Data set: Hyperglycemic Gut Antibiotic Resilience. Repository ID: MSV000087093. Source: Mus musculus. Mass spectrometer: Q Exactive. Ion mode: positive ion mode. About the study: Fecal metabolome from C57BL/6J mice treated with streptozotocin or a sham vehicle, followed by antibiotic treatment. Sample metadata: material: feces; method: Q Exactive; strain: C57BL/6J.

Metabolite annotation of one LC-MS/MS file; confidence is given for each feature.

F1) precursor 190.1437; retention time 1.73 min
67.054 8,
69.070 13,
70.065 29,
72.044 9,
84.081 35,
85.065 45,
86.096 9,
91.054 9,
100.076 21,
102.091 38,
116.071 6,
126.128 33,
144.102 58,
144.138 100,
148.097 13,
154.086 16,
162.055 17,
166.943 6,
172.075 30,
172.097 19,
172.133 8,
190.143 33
C9H20NO3+; most likely C9H19NO3 as [M+H]+. No structure assigned. Likely class: Carboxylic acids and derivatives.
Peak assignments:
m/z 67.054 C5H7+
m/z 69.070 C5H9+
m/z 70.065 C4H8N+
m/z 72.044 C3H6NO+
m/z 84.081 C5H10N+
m/z 85.065 C5H9O+
m/z 86.096 C5H12N+
m/z 91.054 C7H7+
m/z 100.076 C5H10NO+
m/z 102.091 C5H12NO+
m/z 116.071 C5H10NO2+
m/z 126.128 C8H16N+
m/z 144.102 C7H14NO2+
m/z 144.138 C8H18NO+
m/z 148.097 C6H14NO3+
m/z 172.133 C9H18NO2+
m/z 190.143 C9H20NO3+ precursor

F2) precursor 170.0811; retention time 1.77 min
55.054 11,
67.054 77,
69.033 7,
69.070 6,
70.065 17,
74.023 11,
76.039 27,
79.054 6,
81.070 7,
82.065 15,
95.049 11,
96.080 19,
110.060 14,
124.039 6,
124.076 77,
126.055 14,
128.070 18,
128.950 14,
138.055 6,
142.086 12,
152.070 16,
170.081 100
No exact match. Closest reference: 3,4,5,6-Tetrahydrohippuric acid, O=C(O)C=NC(=O)C1CCCCC1 ([M+H]+ 184.0968), shifted by -14.0157 (-CH2). 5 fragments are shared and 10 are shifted. Formula C8H11NO3, [M+H]+. Treat the relationship as a lead only.
Peak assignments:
m/z 55.054 C4H7+
m/z 67.054 C5H7+
m/z 69.070 C5H9+
m/z 70.065 C4H8N+
m/z 74.023 C2H4NO2+
m/z 76.039 C2H6NO2+
m/z 79.054 C6H7+
m/z 81.070 C6H9+
m/z 82.065 C5H8N+
m/z 95.049 C6H7O+
m/z 96.080 C6H10N+
m/z 110.060 C6H8NO+
m/z 124.039 C6H6NO2+
m/z 124.076 C7H10NO+
m/z 128.070 C6H10NO2+
m/z 138.055 C7H8NO2+
m/z 142.086 C7H12NO2+
m/z 152.070 C8H10NO2+
m/z 170.081 C8H12NO3+ precursor

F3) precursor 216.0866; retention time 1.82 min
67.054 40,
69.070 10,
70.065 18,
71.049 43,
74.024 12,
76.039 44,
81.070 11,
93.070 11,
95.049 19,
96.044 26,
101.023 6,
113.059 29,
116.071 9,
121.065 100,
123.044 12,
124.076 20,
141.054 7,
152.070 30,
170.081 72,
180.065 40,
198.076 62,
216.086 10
C9H14NO5+; most likely C9H13NO5 as [M+H]+. No structure assigned. Likely class: Carboxylic acids and derivatives.
Peak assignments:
m/z 67.054 C5H7+
m/z 69.070 C5H9+
m/z 70.065 C4H8N+
m/z 71.049 C4H7O+
m/z 74.024 C2H4NO2+
m/z 76.039 C2H6NO2+
m/z 81.070 C6H9+
m/z 93.070 C7H9+
m/z 95.049 C6H7O+
m/z 96.044 C5H6NO+
m/z 101.023 C4H5O3+
m/z 113.059 C6H9O2+
m/z 116.071 C5H10NO2+
m/z 121.065 C8H9O+
m/z 123.044 C7H7O2+
m/z 124.076 C7H10NO+
m/z 141.054 C7H9O3+
m/z 152.070 C8H10NO2+
m/z 170.081 C8H12NO3+
m/z 180.065 C9H10NO3+
m/z 198.076 C9H12NO4+
m/z 216.086 C9H14NO5+ precursor

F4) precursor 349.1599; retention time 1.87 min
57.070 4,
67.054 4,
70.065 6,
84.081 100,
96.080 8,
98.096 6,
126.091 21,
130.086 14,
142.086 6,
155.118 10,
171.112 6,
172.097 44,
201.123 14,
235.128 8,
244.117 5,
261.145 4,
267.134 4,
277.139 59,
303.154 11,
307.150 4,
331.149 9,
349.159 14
C14H25N2O8+; most likely C14H24N2O8 as [M+H]+. No structure assigned. Likely class: Carboxylic acids and derivatives.
Peak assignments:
m/z 70.065 C4H8N+
m/z 84.081 C5H10N+
m/z 96.080 C6H10N+
m/z 98.096 C6H12N+
m/z 126.091 C7H12NO+
m/z 130.086 C6H12NO2+
m/z 142.086 C7H12NO2+
m/z 155.118 C8H15N2O+
m/z 171.112 C8H15N2O2+
m/z 172.097 C8H14NO3+
m/z 201.123 C9H17N2O3+
m/z 235.128 C9H19N2O5+
m/z 244.117 C11H18NO5+
m/z 277.139 C11H21N2O6+
m/z 303.154 C13H23N2O6+
m/z 307.150 C12H23N2O7+
m/z 331.149 C14H23N2O7+
m/z 349.159 C14H25N2O8+ precursor

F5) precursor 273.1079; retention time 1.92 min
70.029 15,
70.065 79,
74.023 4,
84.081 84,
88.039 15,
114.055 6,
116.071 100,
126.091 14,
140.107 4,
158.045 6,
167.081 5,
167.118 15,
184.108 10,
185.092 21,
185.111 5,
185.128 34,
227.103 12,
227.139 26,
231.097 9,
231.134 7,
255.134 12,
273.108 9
C11H17N2O6+; most likely C11H16N2O6 as [M+H]+. No structure assigned. Likely class: Carboxylic acids and derivatives.
Structure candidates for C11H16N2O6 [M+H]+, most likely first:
CC(=O)NC(CC(=O)N1CCCC1C(=O)O)C(=O)O (in silico): 6%
CC(=O)NC(CC(=O)O)C(=O)N1CCCC1C(=O)O (in silico): 4%
not listed: 90%
Peak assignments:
m/z 70.029 C3H4NO+
m/z 70.065 C4H8N+
m/z 74.023 C2H4NO2+
m/z 84.081 C5H10N+
m/z 88.039 C3H6NO2+
m/z 114.055 C5H8NO2+
m/z 116.071 C5H10NO2+
m/z 126.091 C7H12NO+
m/z 140.107 C8H14NO+
m/z 158.045 C6H8NO4+
m/z 167.081 C8H11N2O2+
m/z 167.118 C9H15N2O+
m/z 185.092 C8H13N2O3+
m/z 185.128 C9H17N2O2+
m/z 227.103 C10H15N2O4+
m/z 231.097 C9H15N2O5+
m/z 273.108 C11H17N2O6+ precursor

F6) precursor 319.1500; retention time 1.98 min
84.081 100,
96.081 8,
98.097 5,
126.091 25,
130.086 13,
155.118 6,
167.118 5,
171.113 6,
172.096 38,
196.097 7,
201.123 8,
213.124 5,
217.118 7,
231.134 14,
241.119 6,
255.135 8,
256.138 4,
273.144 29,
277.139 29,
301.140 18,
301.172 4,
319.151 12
C13H23N2O7+; most likely C13H22N2O7 as [M+H]+. No structure assigned. Likely class: Carboxylic acids and derivatives.
Structure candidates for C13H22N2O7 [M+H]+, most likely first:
CC(=O)NC(CCCCNC(CCC(=O)O)C(=O)O)C(=O)O (in silico): 18%
not listed: 82%
Peak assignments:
m/z 84.081 C5H10N+
m/z 96.081 C6H10N+
m/z 98.097 C6H12N+
m/z 126.091 C7H12NO+
m/z 130.086 C6H12NO2+
m/z 155.118 C8H15N2O+
m/z 167.118 C9H15N2O+
m/z 171.113 C8H15N2O2+
m/z 172.096 C8H14NO3+
m/z 196.097 C10H14NO3+
m/z 201.123 C9H17N2O3+
m/z 213.124 C10H17N2O3+
m/z 217.118 C9H17N2O4+
m/z 231.134 C10H19N2O4+
m/z 241.119 C11H17N2O4+
m/z 255.135 C12H19N2O4+
m/z 273.144 C12H21N2O5+
m/z 277.139 C11H21N2O6+
m/z 301.140 C13H21N2O6+
m/z 319.151 C13H23N2O7+ precursor

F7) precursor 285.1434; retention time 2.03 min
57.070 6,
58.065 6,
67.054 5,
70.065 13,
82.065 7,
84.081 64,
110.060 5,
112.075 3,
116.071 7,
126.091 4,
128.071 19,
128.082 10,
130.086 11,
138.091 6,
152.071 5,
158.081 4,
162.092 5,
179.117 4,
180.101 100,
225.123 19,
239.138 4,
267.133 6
Ion formula C13H21N2O5+; adduct and structure open. Likely class: Carboxylic acids and derivatives.
Peak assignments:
m/z 57.070 C4H9+
m/z 58.065 C3H8N+
m/z 67.054 C5H7+
m/z 70.065 C4H8N+
m/z 82.065 C5H8N+
m/z 84.081 C5H10N+
m/z 110.060 C6H8NO+
m/z 116.071 C5H10NO2+
m/z 126.091 C7H12NO+
m/z 128.071 C6H10NO2+
m/z 130.086 C6H12NO2+
m/z 138.091 C8H12NO+
m/z 152.071 C8H10NO2+
m/z 162.092 C10H12NO+
m/z 180.101 C10H14NO2+
m/z 225.123 C11H17N2O3+
m/z 267.133 C13H19N2O4+

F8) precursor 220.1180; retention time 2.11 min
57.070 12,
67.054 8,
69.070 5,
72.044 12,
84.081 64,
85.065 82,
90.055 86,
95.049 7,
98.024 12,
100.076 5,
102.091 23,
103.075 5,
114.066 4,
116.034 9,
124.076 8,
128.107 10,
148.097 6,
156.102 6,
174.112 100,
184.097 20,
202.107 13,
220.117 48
C9H18NO5+; most likely C9H17NO5 as [M+H]+. No structure assigned. Likely class: Carboxylic acids and derivatives.
Peak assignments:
m/z 57.070 C4H9+
m/z 67.054 C5H7+
m/z 69.070 C5H9+
m/z 72.044 C3H6NO+
m/z 84.081 C5H10N+
m/z 85.065 C5H9O+
m/z 90.055 C3H8NO2+
m/z 95.049 C6H7O+
m/z 98.024 C4H4NO2+
m/z 100.076 C5H10NO+
m/z 102.091 C5H12NO+
m/z 103.075 C5H11O2+
m/z 116.034 C4H6NO3+
m/z 124.076 C7H10NO+
m/z 128.107 C7H14NO+
m/z 148.097 C6H14NO3+
m/z 156.102 C8H14NO2+
m/z 174.112 C8H16NO3+
m/z 184.097 C9H14NO3+
m/z 202.107 C9H16NO4+
m/z 220.117 C9H18NO5+ precursor

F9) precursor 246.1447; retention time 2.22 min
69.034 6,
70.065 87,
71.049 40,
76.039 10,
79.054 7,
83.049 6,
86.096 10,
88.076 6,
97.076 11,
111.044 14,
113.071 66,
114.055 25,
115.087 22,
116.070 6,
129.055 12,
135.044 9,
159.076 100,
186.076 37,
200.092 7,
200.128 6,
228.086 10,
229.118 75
C10H20N3O4+; most likely C10H19N3O4 as [M+H]+. No structure assigned. Likely class: Carboxylic acids and derivatives.
Peak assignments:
m/z 69.034 C4H5O+
m/z 70.065 C4H8N+
m/z 71.049 C4H7O+
m/z 76.039 C2H6NO2+
m/z 79.054 C6H7+
m/z 83.049 C5H7O+
m/z 86.096 C5H12N+
m/z 88.076 C4H10NO+
m/z 97.076 C5H9N2+
m/z 111.044 C6H7O2+
m/z 113.071 C5H9N2O+
m/z 114.055 C5H8NO2+
m/z 115.087 C5H11N2O+
m/z 116.070 C5H10NO2+
m/z 129.055 C6H9O3+
m/z 135.044 C8H7O2+
m/z 159.076 C6H11N2O3+
m/z 186.076 C8H12NO4+
m/z 200.092 C9H14NO4+
m/z 229.118 C10H17N2O4+

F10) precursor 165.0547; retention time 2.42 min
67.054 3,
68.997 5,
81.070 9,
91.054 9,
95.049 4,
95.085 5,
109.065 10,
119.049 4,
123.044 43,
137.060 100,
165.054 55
Ion formula C9H9O3+; adduct and structure open.
Peak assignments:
m/z 68.997 C3HO2+
m/z 81.070 C6H9+
m/z 91.054 C7H7+
m/z 109.065 C7H9O+
m/z 123.044 C7H7O2+
m/z 137.060 C8H9O2+
m/z 165.054 C9H9O3+ precursor

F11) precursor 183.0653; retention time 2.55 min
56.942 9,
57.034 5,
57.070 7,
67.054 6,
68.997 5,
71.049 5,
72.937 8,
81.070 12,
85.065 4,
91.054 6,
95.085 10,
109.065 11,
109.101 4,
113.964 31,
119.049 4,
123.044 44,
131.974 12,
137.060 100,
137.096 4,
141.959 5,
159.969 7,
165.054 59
Ion formula C9H11O4+; adduct and structure open.
Peak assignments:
m/z 57.034 C3H5O+
m/z 67.054 C5H7+
m/z 68.997 C3HO2+
m/z 71.049 C4H7O+
m/z 81.070 C6H9+
m/z 91.054 C7H7+
m/z 95.085 C7H11+
m/z 109.065 C7H9O+
m/z 123.044 C7H7O2+
m/z 137.060 C8H9O2+
m/z 165.054 C9H9O3+

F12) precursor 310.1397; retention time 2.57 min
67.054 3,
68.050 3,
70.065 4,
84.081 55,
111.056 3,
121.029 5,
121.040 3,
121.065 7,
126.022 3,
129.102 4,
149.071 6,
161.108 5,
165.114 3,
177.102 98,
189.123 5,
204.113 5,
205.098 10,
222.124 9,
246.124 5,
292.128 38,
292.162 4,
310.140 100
Ion formula C14H20N3O5+; adduct and structure open.
Peak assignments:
m/z 84.081 C5H10N+
m/z 121.029 C7H5O2+
m/z 121.065 C8H9O+
m/z 149.071 C8H9N2O+
m/z 161.108 C10H13N2+
m/z 177.102 C10H13N2O+
m/z 189.123 C8H17N2O3+
m/z 204.113 C11H14N3O+
m/z 205.098 C11H13N2O2+
m/z 222.124 C11H16N3O2+
m/z 246.124 C13H16N3O2+
m/z 292.128 C14H18N3O4+
m/z 310.140 C14H20N3O5+ precursor

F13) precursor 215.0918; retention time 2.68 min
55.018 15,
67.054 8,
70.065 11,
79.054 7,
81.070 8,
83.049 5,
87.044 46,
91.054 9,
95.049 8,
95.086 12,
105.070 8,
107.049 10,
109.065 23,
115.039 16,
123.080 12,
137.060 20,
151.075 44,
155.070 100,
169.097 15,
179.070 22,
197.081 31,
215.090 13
Ion C10H15O5+; neutral C10H14O5, RDBE 4; structure open.
Peak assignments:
m/z 55.018 C3H3O+
m/z 67.054 C5H7+
m/z 79.054 C6H7+
m/z 81.070 C6H9+
m/z 83.049 C5H7O+
m/z 87.044 C4H7O2+
m/z 91.054 C7H7+
m/z 95.049 C6H7O+
m/z 95.086 C7H11+
m/z 105.070 C8H9+
m/z 107.049 C7H7O+
m/z 109.065 C7H9O+
m/z 115.039 C5H7O3+
m/z 123.080 C8H11O+
m/z 137.060 C8H9O2+
m/z 151.075 C9H11O2+
m/z 155.070 C8H11O3+
m/z 179.070 C10H11O3+
m/z 197.081 C10H13O4+
m/z 215.090 C10H15O5+ precursor

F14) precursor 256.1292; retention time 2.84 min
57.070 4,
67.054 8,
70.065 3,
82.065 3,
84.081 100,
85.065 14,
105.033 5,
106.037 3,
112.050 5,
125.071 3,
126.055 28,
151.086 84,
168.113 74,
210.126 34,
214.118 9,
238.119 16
C11H18N3O4+; most likely C11H17N3O4 as [M+H]+. No structure assigned. Likely class: Carboxylic acids and derivatives.
Structure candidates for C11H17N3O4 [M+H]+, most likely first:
CC(=O)NC(CCCCNC(=O)CC#N)C(=O)O (in silico): 11%
not listed: 89%
Peak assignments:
m/z 67.054 C5H7+
m/z 84.081 C5H10N+
m/z 85.065 C5H9O+
m/z 105.033 C7H5O+
m/z 112.050 C4H6N3O+
m/z 126.055 C6H8NO2+
m/z 151.086 C8H11N2O+
m/z 168.113 C8H14N3O+
m/z 214.118 C9H16N3O3+
m/z 238.119 C11H16N3O3+

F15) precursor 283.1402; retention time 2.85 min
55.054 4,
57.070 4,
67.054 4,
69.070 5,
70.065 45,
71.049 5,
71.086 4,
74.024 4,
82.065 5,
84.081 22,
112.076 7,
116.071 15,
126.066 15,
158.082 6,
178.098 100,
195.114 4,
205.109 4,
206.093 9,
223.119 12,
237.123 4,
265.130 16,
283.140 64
Tentative composition C12H19N4O4+. Likely class: Carboxylic acids and derivatives.
Peak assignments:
m/z 69.070 C5H9+
m/z 70.065 C4H8N+
m/z 71.049 C4H7O+
m/z 71.086 C5H11+
m/z 82.065 C5H8N+
m/z 84.081 C5H10N+
m/z 112.076 C6H10NO+
m/z 116.071 C5H10NO2+
m/z 126.066 C5H8N3O+
m/z 158.082 C7H12NO3+
m/z 178.098 C9H12N3O+
m/z 195.114 C10H15N2O2+
m/z 205.109 C10H13N4O+
m/z 206.093 C10H12N3O2+
m/z 223.119 C10H15N4O2+
m/z 265.130 C12H17N4O3+
m/z 283.140 C12H19N4O4+ precursor

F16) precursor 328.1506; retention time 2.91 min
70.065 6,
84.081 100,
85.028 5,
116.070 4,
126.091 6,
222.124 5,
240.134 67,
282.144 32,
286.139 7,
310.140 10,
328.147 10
C14H22N3O6+; most likely C14H21N3O6 as [M+H]+. No structure assigned. Likely class: Carboxylic acids and derivatives.
Peak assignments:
m/z 70.065 C4H8N+
m/z 84.081 C5H10N+
m/z 85.028 C4H5O2+
m/z 126.091 C7H12NO+
m/z 222.124 C11H16N3O2+
m/z 240.134 C11H18N3O3+
m/z 282.144 C13H20N3O4+
m/z 286.139 C12H20N3O5+
m/z 310.140 C14H20N3O5+
m/z 328.147 C14H22N3O6+ precursor

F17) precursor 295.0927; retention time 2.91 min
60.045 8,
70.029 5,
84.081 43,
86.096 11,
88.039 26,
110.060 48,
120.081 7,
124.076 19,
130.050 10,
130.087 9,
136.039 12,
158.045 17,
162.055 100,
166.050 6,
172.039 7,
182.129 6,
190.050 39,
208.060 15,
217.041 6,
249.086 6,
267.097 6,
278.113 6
C13H15N2O6+; most likely C13H14N2O6 as [M+H]+. No structure assigned.
Peak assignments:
m/z 60.045 C2H6NO+
m/z 70.029 C3H4NO+
m/z 84.081 C5H10N+
m/z 88.039 C3H6NO2+
m/z 110.060 C6H8NO+
m/z 120.081 C8H10N+
m/z 124.076 C7H10NO+
m/z 130.050 C5H8NO3+
m/z 136.039 C7H6NO2+
m/z 158.045 C6H8NO4+
m/z 162.055 C9H8NO2+
m/z 166.050 C8H8NO3+
m/z 172.039 C10H6NO2+
m/z 190.050 C10H8NO3+
m/z 208.060 C10H10NO4+
m/z 249.086 C12H13N2O4+
m/z 267.097 C12H15N2O5+

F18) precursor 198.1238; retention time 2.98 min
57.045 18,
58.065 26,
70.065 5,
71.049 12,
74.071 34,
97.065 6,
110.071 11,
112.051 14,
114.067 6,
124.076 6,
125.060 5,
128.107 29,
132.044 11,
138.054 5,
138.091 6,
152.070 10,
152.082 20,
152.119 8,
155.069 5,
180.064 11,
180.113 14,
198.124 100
Ion formula C9H16N3O2+; adduct and structure open.
Peak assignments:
m/z 57.045 C2H5N2+
m/z 58.065 C3H8N+
m/z 70.065 C4H8N+
m/z 71.049 C4H7O+
m/z 97.065 C6H9O+
m/z 110.071 C5H8N3+
m/z 112.051 C4H6N3O+
m/z 114.067 C4H8N3O+
m/z 124.076 C7H10NO+
m/z 125.060 C7H9O2+
m/z 128.107 C7H14NO+
m/z 138.054 C7H8NO2+
m/z 138.091 C8H12NO+
m/z 152.070 C8H10NO2+
m/z 152.082 C7H10N3O+
m/z 152.119 C8H14N3+
m/z 155.069 C6H9N3O2+•
m/z 180.113 C9H14N3O+
m/z 198.124 C9H16N3O2+ precursor

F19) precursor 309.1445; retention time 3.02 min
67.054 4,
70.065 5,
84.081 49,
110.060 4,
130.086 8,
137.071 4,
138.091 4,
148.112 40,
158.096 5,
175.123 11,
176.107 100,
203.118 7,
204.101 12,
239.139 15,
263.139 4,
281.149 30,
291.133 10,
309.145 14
C15H21N2O5+; most likely C15H20N2O5 as [M+H]+. No structure assigned. Likely class: Carboxylic acids and derivatives.
Peak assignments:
m/z 70.065 C4H8N+
m/z 84.081 C5H10N+
m/z 130.086 C6H12NO2+
m/z 138.091 C8H12NO+
m/z 148.112 C10H14N+
m/z 158.096 C11H12N+
m/z 175.123 C11H15N2+
m/z 176.107 C11H14NO+
m/z 203.118 C12H15N2O+
m/z 204.101 C12H14NO2+
m/z 239.139 C12H19N2O3+
m/z 263.139 C14H19N2O3+
m/z 281.149 C14H21N2O4+
m/z 291.133 C15H19N2O4+
m/z 309.145 C15H21N2O5+ precursor

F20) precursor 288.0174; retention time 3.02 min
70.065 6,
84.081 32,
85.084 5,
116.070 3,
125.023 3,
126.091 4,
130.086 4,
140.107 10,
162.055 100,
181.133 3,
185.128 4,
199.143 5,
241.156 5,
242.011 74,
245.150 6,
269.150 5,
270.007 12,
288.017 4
C10H10NO7S+; most likely C10H9NO7S as [M+H]+. No structure assigned.
Structure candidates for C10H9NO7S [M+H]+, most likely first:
O=C(O)CC1C(=O)Nc2ccc(OS(=O)(=O)O)cc21 (in silico): 11%
not listed: 89%
Peak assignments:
m/z 162.055 C9H8NO2+
m/z 242.011 C9H8NO5S+
m/z 270.007 C10H8NO6S+
m/z 288.017 C10H10NO7S+ precursor

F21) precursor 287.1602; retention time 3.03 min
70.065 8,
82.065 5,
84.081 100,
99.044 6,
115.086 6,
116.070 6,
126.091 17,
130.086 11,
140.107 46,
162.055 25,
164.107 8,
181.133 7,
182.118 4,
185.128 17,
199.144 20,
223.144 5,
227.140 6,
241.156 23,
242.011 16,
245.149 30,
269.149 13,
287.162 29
C13H23N2O5+; most likely C13H22N2O5 as [M+H]+. No structure assigned. Likely class: Carboxylic acids and derivatives.
Peak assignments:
m/z 70.065 C4H8N+
m/z 82.065 C5H8N+
m/z 84.081 C5H10N+
m/z 99.044 C5H7O2+
m/z 115.086 C5H11N2O+
m/z 116.070 C5H10NO2+
m/z 126.091 C7H12NO+
m/z 130.086 C6H12NO2+
m/z 140.107 C8H14NO+
m/z 164.107 C10H14NO+
m/z 181.133 C10H17N2O+
m/z 182.118 C10H16NO2+
m/z 185.128 C9H17N2O2+
m/z 199.144 C10H19N2O2+
m/z 223.144 C12H19N2O2+
m/z 245.149 C11H21N2O4+
m/z 269.149 C13H21N2O4+
m/z 287.162 C13H23N2O5+ precursor

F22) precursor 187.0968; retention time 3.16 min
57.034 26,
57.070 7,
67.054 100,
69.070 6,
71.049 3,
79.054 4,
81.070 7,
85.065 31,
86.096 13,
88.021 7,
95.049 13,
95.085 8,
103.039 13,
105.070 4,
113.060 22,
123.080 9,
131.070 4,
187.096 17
Precursor ion composition C9H15O4+; no structure assigned.
Peak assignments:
m/z 57.034 C3H5O+
m/z 57.070 C4H9+
m/z 67.054 C5H7+
m/z 69.070 C5H9+
m/z 81.070 C6H9+
m/z 85.065 C5H9O+
m/z 95.049 C6H7O+
m/z 95.085 C7H11+
m/z 103.039 C4H7O3+
m/z 113.060 C6H9O2+
m/z 123.080 C8H11O+
m/z 187.096 C9H15O4+ precursor

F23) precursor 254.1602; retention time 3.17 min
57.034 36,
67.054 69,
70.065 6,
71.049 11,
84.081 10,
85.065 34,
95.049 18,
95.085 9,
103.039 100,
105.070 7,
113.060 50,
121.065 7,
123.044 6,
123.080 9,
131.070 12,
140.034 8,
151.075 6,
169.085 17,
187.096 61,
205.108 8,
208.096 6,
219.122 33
C10H24NO6+; most likely C10H20O6 as [M+NH4]+. No structure assigned.
Peak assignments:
m/z 57.034 C3H5O+
m/z 67.054 C5H7+
m/z 71.049 C4H7O+
m/z 85.065 C5H9O+
m/z 95.049 C6H7O+
m/z 95.085 C7H11+
m/z 103.039 C4H7O3+
m/z 105.070 C8H9+
m/z 113.060 C6H9O2+
m/z 121.065 C8H9O+
m/z 123.044 C7H7O2+
m/z 123.080 C8H11O+
m/z 131.070 C6H11O3+
m/z 151.075 C9H11O2+
m/z 169.085 C9H13O3+
m/z 187.096 C9H15O4+
m/z 205.108 C9H17O5+
m/z 219.122 C10H19O5+

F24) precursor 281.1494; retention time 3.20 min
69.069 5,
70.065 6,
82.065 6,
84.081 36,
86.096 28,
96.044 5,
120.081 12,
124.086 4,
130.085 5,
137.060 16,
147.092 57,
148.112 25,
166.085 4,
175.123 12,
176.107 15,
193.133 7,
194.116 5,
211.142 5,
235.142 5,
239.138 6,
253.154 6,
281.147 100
Unassigned.

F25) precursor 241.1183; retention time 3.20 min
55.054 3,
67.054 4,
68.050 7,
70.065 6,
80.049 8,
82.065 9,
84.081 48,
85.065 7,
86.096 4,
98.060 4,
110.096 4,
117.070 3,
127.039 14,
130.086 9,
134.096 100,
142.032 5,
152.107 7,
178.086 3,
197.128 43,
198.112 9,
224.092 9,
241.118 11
C11H17N2O4+; most likely C11H16N2O4 as [M+H]+. No structure assigned. Likely class: Carboxylic acids and derivatives.
Peak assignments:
m/z 67.054 C5H7+
m/z 68.050 C4H6N+
m/z 70.065 C4H8N+
m/z 80.049 C5H6N+
m/z 82.065 C5H8N+
m/z 84.081 C5H10N+
m/z 85.065 C5H9O+
m/z 86.096 C5H12N+
m/z 110.096 C7H12N+
m/z 127.039 C6H7O3+
m/z 130.086 C6H12NO2+
m/z 134.096 C9H12N+
m/z 152.107 C9H14NO+
m/z 197.128 C10H17N2O2+
m/z 198.112 C10H16NO3+
m/z 224.092 C11H14NO4+
m/z 241.118 C11H17N2O4+ precursor
